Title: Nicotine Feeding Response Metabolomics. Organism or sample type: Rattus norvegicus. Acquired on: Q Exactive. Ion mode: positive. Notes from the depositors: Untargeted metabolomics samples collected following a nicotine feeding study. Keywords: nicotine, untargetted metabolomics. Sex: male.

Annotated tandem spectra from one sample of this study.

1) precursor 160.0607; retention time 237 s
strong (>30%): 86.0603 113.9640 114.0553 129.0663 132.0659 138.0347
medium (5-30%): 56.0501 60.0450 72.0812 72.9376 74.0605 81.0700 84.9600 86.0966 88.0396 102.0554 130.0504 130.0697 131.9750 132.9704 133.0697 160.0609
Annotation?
The ion is C6H10NO4+. Possibly formed in the source. (p = 0.98).
Fragment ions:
56.0501 C3H6N+ loss of C3H4O4
60.0450 C2H6NO+ loss of C4H4O3
72.0812 C4H10N+ loss of C2O4
74.0605 C3H8NO+ loss of C3H2O3
86.0603 C4H8NO+ loss of C2H2O3
88.0396 C3H6NO2+ loss of C3H4O2
102.0554 C4H8NO2+ loss of C2H2O2
114.0553 C5H8NO2+ loss of CH2O2
130.0504 C5H8NO3+ loss of CH2O
132.0659 C5H10NO3+ loss of CO
160.0609 C6H10NO4+ (precursor)

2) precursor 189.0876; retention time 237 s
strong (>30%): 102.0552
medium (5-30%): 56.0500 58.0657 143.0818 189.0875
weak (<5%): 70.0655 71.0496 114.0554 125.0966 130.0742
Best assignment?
The ion is C7H13N2O4+. Possibly formed in the source. (p = 1.00).
Fragment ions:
56.0500 C3H6N+ loss of C4H7NO4
58.0657 C3H8N+ loss of C4H5NO4
70.0655 C4H8N+ loss of C3H5NO4
102.0552 C4H8NO2+ loss of C3H5NO2
114.0554 C5H8NO2+ loss of C2H5NO2
143.0818 C6H11N2O2+ loss of CH2O2
189.0875 C7H13N2O4+ (precursor)

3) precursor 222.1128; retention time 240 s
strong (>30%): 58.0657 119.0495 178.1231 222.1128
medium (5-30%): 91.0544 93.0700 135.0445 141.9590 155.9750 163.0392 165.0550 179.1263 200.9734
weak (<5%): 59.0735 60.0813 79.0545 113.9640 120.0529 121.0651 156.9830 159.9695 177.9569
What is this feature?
The ion is C12H16NO3+. (p = 1.00).
Fragment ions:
58.0657 C3H8N+ loss of C9H8O3
60.0813 C3H10N+ loss of C9H6O3
91.0544 C7H7+ loss of C5H9NO3
93.0700 C7H9+ loss of C5H7NO3
119.0495 C8H7O+ loss of C4H9NO2
121.0651 C8H9O+ loss of C4H7NO2
135.0445 C8H7O2+ loss of C4H9NO
163.0392 C9H7O3+ loss of C3H9N
165.0550 C9H9O3+ loss of C3H7N
178.1231 C11H16NO+ loss of CO2
222.1128 C12H16NO3+ (precursor)

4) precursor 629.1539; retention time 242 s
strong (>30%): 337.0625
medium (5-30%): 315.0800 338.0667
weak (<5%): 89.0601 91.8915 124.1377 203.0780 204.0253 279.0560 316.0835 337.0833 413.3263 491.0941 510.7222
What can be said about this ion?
Unknown.

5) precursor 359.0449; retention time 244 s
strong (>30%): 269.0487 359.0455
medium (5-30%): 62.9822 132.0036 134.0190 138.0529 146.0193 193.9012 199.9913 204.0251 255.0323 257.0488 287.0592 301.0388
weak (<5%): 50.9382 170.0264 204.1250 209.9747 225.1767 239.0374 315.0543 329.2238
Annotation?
Unknown.

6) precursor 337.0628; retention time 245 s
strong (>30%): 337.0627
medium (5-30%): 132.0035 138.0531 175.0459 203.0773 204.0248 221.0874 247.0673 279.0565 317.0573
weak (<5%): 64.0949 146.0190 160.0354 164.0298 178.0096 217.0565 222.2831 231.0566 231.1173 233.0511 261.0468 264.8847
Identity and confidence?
Unknown.

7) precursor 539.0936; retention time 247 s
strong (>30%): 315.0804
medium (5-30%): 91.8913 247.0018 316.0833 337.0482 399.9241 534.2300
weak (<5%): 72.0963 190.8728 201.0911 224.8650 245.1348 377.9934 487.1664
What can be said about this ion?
Unassigned.

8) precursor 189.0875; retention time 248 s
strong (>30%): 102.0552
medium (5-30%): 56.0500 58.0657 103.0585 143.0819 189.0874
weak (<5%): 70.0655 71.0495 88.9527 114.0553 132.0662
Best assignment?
The ion is C7H13N2O4+. Possibly formed in the source. (p = 1.00).
Fragment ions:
56.0500 C3H6N+ loss of C4H7NO4
58.0657 C3H8N+ loss of C4H5NO4
70.0655 C4H8N+ loss of C3H5NO4
102.0552 C4H8NO2+ loss of C3H5NO2
143.0819 C6H11N2O2+ loss of CH2O2
189.0874 C7H13N2O4+ (precursor)

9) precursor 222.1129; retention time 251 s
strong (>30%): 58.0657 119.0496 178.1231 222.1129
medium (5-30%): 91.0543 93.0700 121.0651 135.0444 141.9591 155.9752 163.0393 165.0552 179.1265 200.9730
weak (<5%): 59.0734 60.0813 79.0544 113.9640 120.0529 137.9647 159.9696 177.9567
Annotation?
The ion is C12H16NO3+. (p = 1.00).
Fragment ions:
58.0657 C3H8N+ loss of C9H8O3
60.0813 C3H10N+ loss of C9H6O3
79.0544 C6H7+ loss of C6H9NO3
91.0543 C7H7+ loss of C5H9NO3
93.0700 C7H9+ loss of C5H7NO3
119.0496 C8H7O+ loss of C4H9NO2
121.0651 C8H9O+ loss of C4H7NO2
135.0444 C8H7O2+ loss of C4H9NO
163.0393 C9H7O3+ loss of C3H9N
165.0552 C9H9O3+ loss of C3H7N
178.1231 C11H16NO+ loss of CO2
222.1129 C12H16NO3+ (precursor)

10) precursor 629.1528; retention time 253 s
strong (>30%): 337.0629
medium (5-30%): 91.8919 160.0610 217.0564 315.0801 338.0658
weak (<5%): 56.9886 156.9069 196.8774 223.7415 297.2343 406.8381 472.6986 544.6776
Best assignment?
Unassigned.

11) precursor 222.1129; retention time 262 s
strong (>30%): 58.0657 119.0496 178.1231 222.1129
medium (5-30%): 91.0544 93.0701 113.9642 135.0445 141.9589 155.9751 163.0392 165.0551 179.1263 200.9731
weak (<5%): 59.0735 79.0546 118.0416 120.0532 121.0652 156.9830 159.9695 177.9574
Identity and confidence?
The ion is C12H16NO3+. (p = 1.00).
Fragment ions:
58.0657 C3H8N+ loss of C9H8O3
79.0546 C6H7+ loss of C6H9NO3
91.0544 C7H7+ loss of C5H9NO3
93.0701 C7H9+ loss of C5H7NO3
119.0496 C8H7O+ loss of C4H9NO2
121.0652 C8H9O+ loss of C4H7NO2
135.0445 C8H7O2+ loss of C4H9NO
163.0392 C9H7O3+ loss of C3H9N
165.0551 C9H9O3+ loss of C3H7N
178.1231 C11H16NO+ loss of CO2
222.1129 C12H16NO3+ (precursor)

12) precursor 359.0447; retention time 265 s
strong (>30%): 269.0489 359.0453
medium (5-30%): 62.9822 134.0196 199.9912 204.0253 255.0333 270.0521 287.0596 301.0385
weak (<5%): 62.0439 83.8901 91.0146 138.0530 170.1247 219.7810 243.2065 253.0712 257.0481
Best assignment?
Unknown.

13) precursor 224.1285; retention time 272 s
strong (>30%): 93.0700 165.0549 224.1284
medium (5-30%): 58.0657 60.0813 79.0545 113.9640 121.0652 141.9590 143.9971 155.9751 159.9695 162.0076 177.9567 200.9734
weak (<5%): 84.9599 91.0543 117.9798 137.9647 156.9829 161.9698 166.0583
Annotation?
The ion is C12H18NO3+. (p = 1.00).
Fragment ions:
58.0657 C3H8N+ loss of C9H10O3
60.0813 C3H10N+ loss of C9H8O3
79.0545 C6H7+ loss of C6H11NO3
91.0543 C7H7+ loss of C5H11NO3
93.0700 C7H9+ loss of C5H9NO3
121.0652 C8H9O+ loss of C4H9NO2
165.0549 C9H9O3+ loss of C3H9N
224.1284 C12H18NO3+ (precursor)

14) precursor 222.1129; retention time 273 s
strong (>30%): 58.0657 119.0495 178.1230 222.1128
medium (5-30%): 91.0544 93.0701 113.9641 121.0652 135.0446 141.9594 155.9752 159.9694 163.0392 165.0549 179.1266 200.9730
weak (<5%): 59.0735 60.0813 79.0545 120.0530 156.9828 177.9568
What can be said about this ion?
The ion is C12H16NO3+. (p = 1.00).
Fragment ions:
58.0657 C3H8N+ loss of C9H8O3
60.0813 C3H10N+ loss of C9H6O3
79.0545 C6H7+ loss of C6H9NO3
91.0544 C7H7+ loss of C5H9NO3
93.0701 C7H9+ loss of C5H7NO3
119.0495 C8H7O+ loss of C4H9NO2
121.0652 C8H9O+ loss of C4H7NO2
135.0446 C8H7O2+ loss of C4H9NO
163.0392 C9H7O3+ loss of C3H9N
165.0549 C9H9O3+ loss of C3H7N
178.1230 C11H16NO+ loss of CO2
222.1128 C12H16NO3+ (precursor)

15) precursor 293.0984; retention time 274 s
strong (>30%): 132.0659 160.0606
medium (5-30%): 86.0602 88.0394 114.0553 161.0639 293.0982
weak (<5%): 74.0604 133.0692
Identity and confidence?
[M+H]+, C10H16N2O8, C(=O)(O)CN(CCN(CC(=O)O)CC(=O)O)CC(=O)O, EDTA [level 2] No standard was run, so an isomer is possible. (Organic acids and derivatives / Carboxylic acids and derivatives).
Fragment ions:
74.0604 C3H8NO+
86.0602 C4H8NO+
88.0394 C3H6NO2+
114.0553 C5H8NO2+ loss of C5H9NO6
132.0659 C5H10NO3+ loss of C5H7NO5
160.0606 C6H10NO4+ (*CCN(CC(=O)O)CC(=O)O)
293.0982 C10H17N2O8+ (precursor)

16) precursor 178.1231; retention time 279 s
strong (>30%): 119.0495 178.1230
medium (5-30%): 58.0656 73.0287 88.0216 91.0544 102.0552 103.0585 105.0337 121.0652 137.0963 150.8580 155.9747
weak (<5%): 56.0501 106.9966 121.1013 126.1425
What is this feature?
The ion is C11H16NO+. (p = 0.99).
Fragment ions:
56.0501 C3H6N+ loss of C8H10O
58.0656 C3H8N+ loss of C8H8O
91.0544 C7H7+ loss of C4H9NO
105.0337 C7H5O+ loss of C4H11N
119.0495 C8H7O+ loss of C3H9N
121.0652 C8H9O+ loss of C3H7N
121.1013 C9H13+ loss of C2H3NO
137.0963 C9H13O+ loss of C2H3N
178.1230 C11H16NO+ (precursor)
Ranked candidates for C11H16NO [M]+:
(2-formylphenyl)methyl-trimethylazanium, C[N+](C)(C)Cc1ccccc1C=O (8%)
[(E)-2-(4-hydroxyphenyl)ethenyl]-trimethylazanium, C[N+](C)(C)C=Cc1ccc(O)cc1 (5%)
something else (87%)

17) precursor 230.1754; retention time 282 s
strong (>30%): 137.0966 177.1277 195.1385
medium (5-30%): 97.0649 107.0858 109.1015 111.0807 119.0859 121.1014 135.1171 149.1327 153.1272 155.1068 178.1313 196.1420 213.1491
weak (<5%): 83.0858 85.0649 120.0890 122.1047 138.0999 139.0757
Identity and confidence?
C12H24NO3+; most likely C12H20O3 as [M+NH4]+. No structure assigned. Class: Lactones. (p = 0.95).
Fragment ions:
83.0858 C6H11+ loss of C6H13NO3
85.0649 C5H9O+ loss of C7H15NO2
97.0649 C6H9O+ loss of C6H15NO2
107.0858 C8H11+ loss of C4H13NO3
109.1015 C8H13+ loss of C4H11NO3
111.0807 C7H11O+ loss of C5H13NO2
119.0859 C9H11+ loss of C3H13NO3
121.1014 C9H13+ loss of C3H11NO3
135.1171 C10H15+ loss of C2H9NO3
137.0966 C9H13O+ loss of C3H11NO2
149.1327 C11H17+ loss of CH7NO3
153.1272 C10H17O+ loss of C2H7NO2
155.1068 C9H15O2+ loss of C3H9NO
177.1277 C12H17O+ loss of 2 H2O + NH3
195.1385 C12H19O2+ loss of H2O + NH3
213.1491 C12H21O3+ loss of NH3

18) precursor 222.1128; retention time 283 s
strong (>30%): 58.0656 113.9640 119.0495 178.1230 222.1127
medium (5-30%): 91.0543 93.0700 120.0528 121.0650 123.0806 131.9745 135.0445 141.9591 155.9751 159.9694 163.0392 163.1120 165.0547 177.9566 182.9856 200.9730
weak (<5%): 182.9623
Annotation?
The ion is C12H16NO3+. (p = 1.00).
Fragment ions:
58.0656 C3H8N+ loss of C9H8O3
91.0543 C7H7+ loss of C5H9NO3
93.0700 C7H9+ loss of C5H7NO3
119.0495 C8H7O+ loss of C4H9NO2
121.0650 C8H9O+ loss of C4H7NO2
123.0806 C8H11O+ loss of C4H5NO2
135.0445 C8H7O2+ loss of C4H9NO
163.0392 C9H7O3+ loss of C3H9N
163.1120 C11H15O+ loss of CHNO2
165.0547 C9H9O3+ loss of C3H7N
178.1230 C11H16NO+ loss of CO2
222.1127 C12H16NO3+ (precursor)

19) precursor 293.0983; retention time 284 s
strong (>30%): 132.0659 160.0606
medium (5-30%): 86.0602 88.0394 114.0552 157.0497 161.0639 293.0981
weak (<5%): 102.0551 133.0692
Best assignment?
Neutral formula C10H16N2O8 ([M+H]+); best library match EDTA, SMILES O=C(O)CN(CCN(CC(=O)O)CC(=O)O)CC(=O)O. Class: Organic acids and derivatives > Carboxylic acids and derivatives.
Fragment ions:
86.0602 C4H8NO+
88.0394 C3H6NO2+
102.0551 C4H8NO2+ loss of C6H9NO6
114.0552 C5H8NO2+ loss of C5H9NO6
132.0659 C5H10NO3+ loss of C5H7NO5
160.0606 C6H10NO4+ (*CCN(CC(=O)O)CC(=O)O)
293.0981 C10H17N2O8+ (precursor)

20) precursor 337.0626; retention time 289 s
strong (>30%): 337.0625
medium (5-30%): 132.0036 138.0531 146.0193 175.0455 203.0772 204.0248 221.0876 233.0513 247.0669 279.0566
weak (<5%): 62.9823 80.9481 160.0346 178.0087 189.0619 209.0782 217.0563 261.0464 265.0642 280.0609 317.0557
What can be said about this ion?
No annotation.
